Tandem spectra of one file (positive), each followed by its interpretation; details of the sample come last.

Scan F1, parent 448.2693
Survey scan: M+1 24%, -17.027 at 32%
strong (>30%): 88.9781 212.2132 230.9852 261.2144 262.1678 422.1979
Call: Unassigned. Retention time: 27.9 min. Energy setting: 23.

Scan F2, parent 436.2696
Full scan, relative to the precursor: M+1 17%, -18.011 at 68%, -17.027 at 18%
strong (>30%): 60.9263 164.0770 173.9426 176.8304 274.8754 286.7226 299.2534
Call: Unknown. Retention time: 28.4 min. Energy setting: 23.

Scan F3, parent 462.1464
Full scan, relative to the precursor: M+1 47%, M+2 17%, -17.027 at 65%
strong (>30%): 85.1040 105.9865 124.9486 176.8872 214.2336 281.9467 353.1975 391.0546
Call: Not annotated. Retention time: 29.0 min. Energy setting: 23.

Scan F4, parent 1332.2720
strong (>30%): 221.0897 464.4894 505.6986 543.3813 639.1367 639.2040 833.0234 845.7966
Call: Unknown. Retention time: 29.6 min. Energy setting: 23.

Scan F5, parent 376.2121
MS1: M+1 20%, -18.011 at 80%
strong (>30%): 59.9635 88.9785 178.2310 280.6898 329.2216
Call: No annotation. Retention time: 28.7 min. Energy setting: 23.

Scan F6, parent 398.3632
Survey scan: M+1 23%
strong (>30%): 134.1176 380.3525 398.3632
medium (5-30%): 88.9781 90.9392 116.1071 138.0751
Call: Likely formula C24H47NO3 ([M+H]+, ion C24H48NO3+). Likely class: Fatty Acyls. Estimated probability 0.85. Retention time: 27.8 min. Energy setting: 23.
Peaks: 116.1071: C6H14NO+; 134.1176: C6H16NO2+; 380.3525: C24H46NO2+ (loss of H2O); 398.3632: C24H48NO3+ precursor

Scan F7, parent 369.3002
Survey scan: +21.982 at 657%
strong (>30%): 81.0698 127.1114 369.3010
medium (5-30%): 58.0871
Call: The ion is C22H41O4+. Estimated probability 0.90. Retention time: 28.4 min. Energy setting: 23.
Peaks: 81.0698: C6H9+; 127.1114: C8H15O+; 369.3010: C22H41O4+ precursor
Candidates for C22H40O4 [M+H]+, with the chance of each: [2-(2-ethylhexanoyloxy)cyclohexyl] 2-ethylhexanoate, CCCCC(CC)C(=O)OC1CCCCC1OC(=O)C(CC)CCCC: 0.16; [(1R,2R)-2-octanoyloxycyclohexyl] octanoate, CCCCCCCC(=O)OC1CCCCC1OC(=O)CCCCCCC: 0.07; (4-octanoyloxycyclohexyl) octanoate, CCCCCCCC(=O)OC1CCC(OC(=O)CCCCCCC)CC1: 0.05; [3-(2-ethylhexanoyloxy)cyclohexyl] 2-ethylhexanoate, CCCCC(CC)C(=O)OC1CCCC(OC(=O)C(CC)CCCC)C1: 0.05; [4-(2-ethylhexanoyloxy)cyclohexyl] 2-ethylhexanoate, CCCCC(CC)C(=O)OC1CCC(OC(=O)C(CC)CCCC)CC1: 0.05; none of these: 0.62

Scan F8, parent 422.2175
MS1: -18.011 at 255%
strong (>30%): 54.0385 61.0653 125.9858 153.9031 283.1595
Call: Unknown. Retention time: 29.5 min. Energy setting: 23.

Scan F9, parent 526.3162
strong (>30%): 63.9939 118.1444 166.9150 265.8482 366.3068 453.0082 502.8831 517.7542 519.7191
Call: No annotation. Retention time: 28.0 min. Energy setting: 23.

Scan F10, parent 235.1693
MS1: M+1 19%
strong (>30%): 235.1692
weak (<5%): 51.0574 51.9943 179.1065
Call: The ion is C15H23O2+. Estimated probability 0.93. Retention time: 29.6 min. Energy setting: 23.
Peaks: 51.9943: C3O+•; 179.1065: C11H15O2+ (loss of C4H8); 235.1692: C15H23O2+ precursor

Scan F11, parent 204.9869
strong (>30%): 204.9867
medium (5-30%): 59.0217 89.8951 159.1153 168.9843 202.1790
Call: Unassigned. Retention time: 28.1 min. Energy setting: 23.

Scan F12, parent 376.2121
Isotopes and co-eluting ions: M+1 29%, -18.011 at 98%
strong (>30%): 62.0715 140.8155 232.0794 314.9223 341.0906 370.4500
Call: Not annotated. Retention time: 28.3 min. Energy setting: 23.

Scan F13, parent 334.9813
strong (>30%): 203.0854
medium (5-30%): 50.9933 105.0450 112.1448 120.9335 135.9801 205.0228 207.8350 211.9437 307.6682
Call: Unknown. Retention time: 29.4 min. Energy setting: 23.

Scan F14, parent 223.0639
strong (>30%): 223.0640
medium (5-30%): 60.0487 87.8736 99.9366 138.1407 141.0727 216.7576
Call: No confident match or formula. Retention time: 27.9 min. Energy setting: 23.

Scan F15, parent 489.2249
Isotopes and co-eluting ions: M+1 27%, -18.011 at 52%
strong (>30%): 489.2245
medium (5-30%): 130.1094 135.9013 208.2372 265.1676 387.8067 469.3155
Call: No annotation. Retention time: 29.4 min. Energy setting: 23.

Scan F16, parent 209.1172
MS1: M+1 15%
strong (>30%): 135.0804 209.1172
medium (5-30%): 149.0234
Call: The ion is C12H17O3+. Estimated probability 0.99. Retention time: 27.8 min. Energy setting: 23.
Peaks: 135.0804: C9H11O+ (loss of C3H6O2); 209.1172: C12H17O3+ precursor

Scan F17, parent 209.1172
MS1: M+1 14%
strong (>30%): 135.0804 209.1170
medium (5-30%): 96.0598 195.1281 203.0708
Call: The ion is C12H17O3+. Estimated probability 0.99. Retention time: 29.3 min. Energy setting: 23.
Peaks: 135.0804: C9H11O+ (loss of C3H6O2); 209.1170: C12H17O3+ precursor

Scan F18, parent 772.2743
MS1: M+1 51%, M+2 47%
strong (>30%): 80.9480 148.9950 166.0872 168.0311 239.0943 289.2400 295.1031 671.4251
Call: Unassigned. Retention time: 29.2 min. Energy setting: 23.

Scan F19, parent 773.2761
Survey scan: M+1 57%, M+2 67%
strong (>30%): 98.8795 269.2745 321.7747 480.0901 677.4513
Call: No annotation. Retention time: 28.8 min. Energy setting: 23.

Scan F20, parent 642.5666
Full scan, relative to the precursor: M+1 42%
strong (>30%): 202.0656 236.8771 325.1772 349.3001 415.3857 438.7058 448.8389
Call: Unknown. Retention time: 27.7 min. Energy setting: 23.

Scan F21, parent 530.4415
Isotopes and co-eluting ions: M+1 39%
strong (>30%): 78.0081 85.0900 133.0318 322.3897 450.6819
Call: Unassigned. Retention time: 27.9 min. Energy setting: 23.

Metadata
Organism: Homo sapiens
Mass spectrometer: Thermo Orbitrap Exploris 240
Preparation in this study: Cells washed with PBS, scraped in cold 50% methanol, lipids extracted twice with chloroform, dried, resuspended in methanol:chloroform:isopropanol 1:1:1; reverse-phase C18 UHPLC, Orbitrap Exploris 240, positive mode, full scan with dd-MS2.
Sample: material: cultured fibroblast cells; treatment: mock infection; time: 72 hours post infection; strain: HFF-hTERT fibroblasts
Dataset: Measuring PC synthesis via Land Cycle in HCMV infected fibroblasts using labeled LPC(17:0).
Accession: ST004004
